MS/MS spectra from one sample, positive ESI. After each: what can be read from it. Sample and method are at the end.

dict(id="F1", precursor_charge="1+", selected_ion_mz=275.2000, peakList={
    67.0545: (9, "C5H7+"),
    69.0702: (2, "C5H9+"),
    79.0544: (14, "C6H7+"),
    81.0700: (14, "C6H9+"),
    83.0853: (3, "C6H11+"),
    87.0437: (2, "C4H7O2+"),
    91.0545: (19, "C7H7+"),
    93.0698: (13, "C7H9+"),
    95.0856: (17, "C7H11+"),
    105.0699: (19, "C8H9+"),
    107.0493: (3, "C7H7O+"),
    107.0854: (9, "C8H11+"),
    109.1009: (7, "C8H13+"),
    111.0804: (2, "C7H11O+"),
    119.0856: (22, "C9H11+"),
    121.1012: (11, "C9H13+"),
    131.0860: (14, "C10H11+"),
    133.1012: (33, "C10H13+"),
    135.0804: (12, "C9H11O+"),
    135.1174: (4, "C10H15+"),
    143.0858: (3, "C11H11+"),
    145.1012: (15, "C11H13+"),
    147.1168: (18, "C11H15+"),
    149.0965: (15, "C10H13O+"),
    157.1008: (4, "C12H13+"),
    159.1168: (9, "C12H15+"),
    161.0971: (2, "C11H13O+"),
    161.1324: (7, "C12H17+"),
    163.1117: (10, "C11H15O+"),
    171.1167: (4, "C13H15+"),
    173.1329: (4, "C13H17+"),
    177.1280: (7, "C12H17O+ (loss of C6H10O)"),
    229.1936: 2,
    239.1796: (4, "C18H23+ (loss of 2 H2O)"),
    257.1889: (14, "C18H25O+ (loss of H2O)"),
    275.2007: (100, "C18H27O2+ (precursor)")
})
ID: The ion is C18H27O2+. Class: Fatty Acyls. Estimated probability 1.00. Elutes at 4.2 min.

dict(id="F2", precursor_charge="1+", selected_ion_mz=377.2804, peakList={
    67.0547: (8, "C5H7+"),
    68.0218: 4,
    70.0655: (20, "C4H8N+"),
    72.0811: (92, "C4H10N+"),
    78.9887: 4,
    79.0545: (29, "C6H7+"),
    81.0701: (5, "C6H9+"),
    89.1076: (5, "C4H13N2+"),
    93.0698: (17, "C7H9+"),
    95.0855: (10, "C7H11+"),
    103.8599: 4,
    105.0702: (7, "C8H9+"),
    107.0856: (9, "C8H11+"),
    109.1014: (16, "C8H13+"),
    119.0861: (4, "C9H11+"),
    121.1014: (21, "C9H13+"),
    123.0807: (6, "C8H11O+"),
    133.1012: (6, "C10H13+"),
    135.0804: (6, "C9H11O+"),
    147.0804: (9, "C10H11O+"),
    151.0758: (9, "C9H11O2+"),
    163.0756: (5, "C10H11O2+"),
    173.0965: (5, "C12H13O+"),
    175.0762: (6, "C11H11O2+"),
    175.9546: 5,
    187.1129: (5, "C13H15O+"),
    201.0918: (10, "C13H13O2+"),
    225.1642: 10,
    243.0875: 5,
    243.1739: (24, "C17H23O+"),
    253.1589: 21,
    271.1692: 10,
    288.1962: (6, "C18H26NO2+ (loss of C4H11NO)"),
    342.2429: (47, "C22H32NO2+ (loss of H2O + NH3)"),
    359.2695: (100, "C22H35N2O2+ (loss of H2O)"),
    377.2809: (45, "C22H37N2O3+ (precursor)")
})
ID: C22H37N2O3+; most likely C22H36N2O3 as [M+H]+. No structure assigned. Estimated probability 0.93. Elutes at 4.2 min.

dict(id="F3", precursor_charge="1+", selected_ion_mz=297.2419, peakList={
    55.0547: (11, "C4H7+"),
    67.0546: (54, "C5H7+"),
    69.0702: (29, "C5H9+"),
    71.0494: (9, "C4H7O+"),
    79.0544: (15, "C6H7+"),
    81.0701: (87, "C6H9+"),
    83.0857: (18, "C6H11+"),
    85.0650: (9, "C5H9O+"),
    91.0541: (6, "C7H7+"),
    93.0699: (30, "C7H9+"),
    95.0856: (94, "C7H11+"),
    97.0649: (11, "C6H9O+"),
    97.1013: (18, "C7H13+"),
    105.0700: (9, "C8H9+"),
    107.0856: (25, "C8H11+"),
    109.1013: (59, "C8H13+"),
    119.0857: (11, "C9H11+"),
    121.1013: (37, "C9H13+"),
    123.1169: (30, "C9H15+"),
    125.0963: (6, "C8H13O+"),
    131.0856: (9, "C10H11+"),
    133.1011: (12, "C10H13+"),
    135.1170: (28, "C10H15+"),
    137.1328: (15, "C10H17+"),
    139.1120: (10, "C9H15O+"),
    145.1015: (8, "C11H13+"),
    147.1171: (12, "C11H15+"),
    149.1325: (13, "C11H17+"),
    161.1326: (14, "C12H17+"),
    173.1322: 12,
    187.1484: 7,
    243.2110: (15, "C18H27+ (loss of 3 H2O)"),
    261.2212: (39, "C18H29O+ (loss of 2 H2O)"),
    279.2317: (100, "C18H31O2+ (loss of H2O)"),
    280.2357: 10,
    297.2428: (12, "C18H33O3+ (precursor)")
})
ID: The ion is C18H33O3+. Estimated probability 1.00. Elutes at 4.3 min.

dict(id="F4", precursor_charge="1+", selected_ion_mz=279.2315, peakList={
    55.0547: (11, "C4H7+"),
    67.0546: (63, "C5H7+"),
    69.0702: (27, "C5H9+"),
    71.0494: (8, "C4H7O+"),
    79.0544: (16, "C6H7+"),
    81.0700: (100, "C6H9+"),
    83.0857: (15, "C6H11+"),
    85.0649: (7, "C5H9O+"),
    91.0542: (8, "C7H7+"),
    93.0699: (29, "C7H9+"),
    95.0855: (95, "C7H11+"),
    97.0648: (8, "C6H9O+"),
    97.1012: (11, "C7H13+"),
    105.0699: (9, "C8H9+"),
    107.0856: (26, "C8H11+"),
    109.1012: (57, "C8H13+"),
    111.0805: (5, "C7H11O+"),
    119.0856: (11, "C9H11+"),
    121.1012: (32, "C9H13+"),
    123.1168: (29, "C9H15+"),
    131.0855: (9, "C10H11+"),
    133.1012: (14, "C10H13+"),
    135.1168: (28, "C10H15+"),
    137.1325: (14, "C10H17+"),
    145.1012: (9, "C11H13+"),
    147.1169: (16, "C11H15+"),
    149.1326: (14, "C11H17+"),
    151.1481: (5, "C11H19+"),
    159.1168: 7,
    161.1326: (15, "C12H17+"),
    163.1483: (6, "C12H19+"),
    173.1323: 10,
    187.1480: 6,
    243.2108: (15, "C18H27+ (loss of 2 H2O)"),
    261.2212: (37, "C18H29O+ (loss of H2O)"),
    279.2317: (96, "C18H31O2+ (precursor)")
})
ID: The ion is C18H31O2+. Estimated probability 1.00. Elutes at 4.3 min.

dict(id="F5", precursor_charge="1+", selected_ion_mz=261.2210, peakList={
    55.0547: (4, "C4H7+"),
    67.0547: (13, "C5H7+"),
    69.0701: (5, "C5H9+"),
    71.0494: (3, "C4H7O+"),
    79.0545: (13, "C6H7+"),
    81.0701: (19, "C6H9+"),
    83.0858: (5, "C6H11+"),
    85.0650: (3, "C5H9O+"),
    91.0542: (8, "C7H7+"),
    93.0700: (22, "C7H9+"),
    95.0856: (25, "C7H11+"),
    97.0647: (3, "C6H9O+"),
    97.1012: (3, "C7H13+"),
    105.0700: (9, "C8H9+"),
    107.0856: (20, "C8H11+"),
    109.1012: (13, "C8H13+"),
    117.0699: (4, "C9H9+"),
    119.0857: (10, "C9H11+"),
    121.1014: (29, "C9H13+"),
    123.1168: (3, "C9H15+"),
    131.0856: (8, "C10H11+"),
    133.1014: (13, "C10H13+"),
    135.1169: (26, "C10H15+"),
    145.1013: (11, "C11H13+"),
    147.1170: (15, "C11H15+"),
    149.1329: (10, "C11H17+"),
    159.1169: (8, "C12H15+"),
    161.1326: (13, "C12H17+"),
    163.1479: (5, "C12H19+ (loss of C6H10O)"),
    173.1328: (8, "C13H17+ (loss of C5H12O)"),
    175.1483: (6, "C13H19+ (loss of C5H10O)"),
    187.1485: (5, "C14H19+ (loss of C4H10O)"),
    201.1641: (3, "C15H21+ (loss of C3H8O)"),
    214.2170: 3,
    243.2110: (26, "C18H27+ (loss of H2O)"),
    261.2214: (100, "C18H29O+ (precursor)")
})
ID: The ion is C18H29O+. Class: Fatty Acyls. Estimated probability 1.00. Elutes at 4.3 min.

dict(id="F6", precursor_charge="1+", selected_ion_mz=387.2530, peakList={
    69.0702: (5, "C5H9+"),
    85.0286: (68, "C4H5O2+"),
    105.0700: (5, "C8H9+"),
    109.1010: (7, "C8H13+"),
    133.1015: (8, "C10H13+"),
    241.1585: (6, "C17H21O+"),
    315.2069: 6,
    333.2209: (25, "C24H29O+ (loss of 3 H2O)"),
    351.2312: (39, "C24H31O2+ (loss of 2 H2O)"),
    369.1709: 9,
    369.2430: (36, "C24H33O3+ (loss of H2O)"),
    387.2524: (100, "C24H35O4+ (precursor)")
})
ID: The ion is C24H35O4+. Class: Steroids and steroid derivatives. Estimated probability 0.99. Elutes at 4.3 min.

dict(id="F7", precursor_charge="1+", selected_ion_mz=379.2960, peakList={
    55.0546: 3,
    67.0546: (9, "C5H7+"),
    70.0653: (5, "C4H8N+"),
    72.0812: (68, "C4H10N+"),
    81.0702: (8, "C6H9+"),
    89.1073: 2,
    93.0699: (5, "C7H9+"),
    95.0857: (15, "C7H11+"),
    97.0649: 2,
    98.0600: 2,
    105.0698: 3,
    107.0855: (3, "C8H11+"),
    109.1015: (9, "C8H13+"),
    113.0597: (3, "C6H9O2+"),
    119.0852: 3,
    121.1015: 2,
    125.0600: 2,
    133.1011: 2,
    135.1173: 2,
    147.1168: 2,
    151.1478: 2,
    152.1078: (4, "C9H14NO+"),
    153.1026: 2,
    154.0865: 2,
    157.1005: 2,
    175.1121: 2,
    194.1185: 2,
    203.1797: 2,
    227.1798: 2,
    245.1900: (5, "C17H25O+"),
    255.1743: 6,
    273.1842: 2,
    344.2592: (12, "C22H34NO2+ (loss of H2O + NH3)"),
    361.2849: (20, "C22H37N2O2+ (loss of H2O)"),
    362.2680: (19, "C22H36NO3+ (loss of NH3)"),
    379.2959: (100, "C22H39N2O3+ (precursor)")
})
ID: C22H39N2O3+; most likely C22H38N2O3 as [M+H]+. No structure assigned. Estimated probability 0.84. Elutes at 4.4 min.

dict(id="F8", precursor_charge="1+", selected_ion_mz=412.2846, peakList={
    76.0396: (67, "C2H6NO2+"),
    81.0700: (16, "C6H9+"),
    85.0650: (11, "C5H9O+"),
    93.0700: (13, "C7H9+"),
    95.0857: (15, "C7H11+"),
    105.0701: (16, "C8H9+"),
    107.0856: (22, "C8H11+"),
    109.1014: (12, "C8H13+"),
    119.0857: (16, "C9H11+"),
    121.1014: (10, "C9H13+"),
    133.1013: (15, "C10H13+"),
    143.0858: (11, "C11H11+"),
    145.1013: (16, "C11H13+"),
    147.1169: (12, "C11H15+"),
    157.1014: (13, "C12H13+"),
    158.0814: (34, "C7H12NO3+"),
    159.1170: (26, "C12H15+"),
    161.1327: (10, "C12H17+"),
    171.1170: (10, "C13H15+"),
    183.1174: (13, "C14H15+"),
    185.1327: (16, "C14H17+"),
    199.1483: (26, "C15H19+"),
    201.1641: (12, "C15H21+"),
    209.1326: (51, "C16H17+"),
    211.1485: (18, "C16H19+"),
    213.1638: (29, "C16H21+"),
    223.1485: (11, "C17H19+"),
    225.1639: (17, "C17H21+"),
    227.1437: (37, "C16H19O+"),
    227.1791: (24, "C17H23+"),
    241.1951: (14, "C18H25+"),
    295.2418: (11, "C22H31+"),
    319.2421: (61, "C24H31+ (loss of C2H7NO3)"),
    337.2526: (100, "C24H33O+ (loss of C2H5NO2)"),
    338.2556: 10,
    412.2850: (80, "C26H38NO3+ (precursor)")
})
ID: The ion is C26H38NO3+. Class: Steroids and steroid derivatives. Estimated probability 0.99. Elutes at 4.4 min.

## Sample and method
Source: Mus musculus
Acquired on: Q Exactive
Study design: Mice received a single intraperitoneal dose of ampicillin, vancomycin or PBS control, and gut and other organ samples were collected 1 or 6 days later. The study examines how antibiotics alter the metabolome across body sites. These plates cover gut samples.
Method: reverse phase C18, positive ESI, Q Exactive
Extract: methanol-water (1:1)
Title: ABX 3D Mouse Plates 1-16
Tags: 3DMouse
Repository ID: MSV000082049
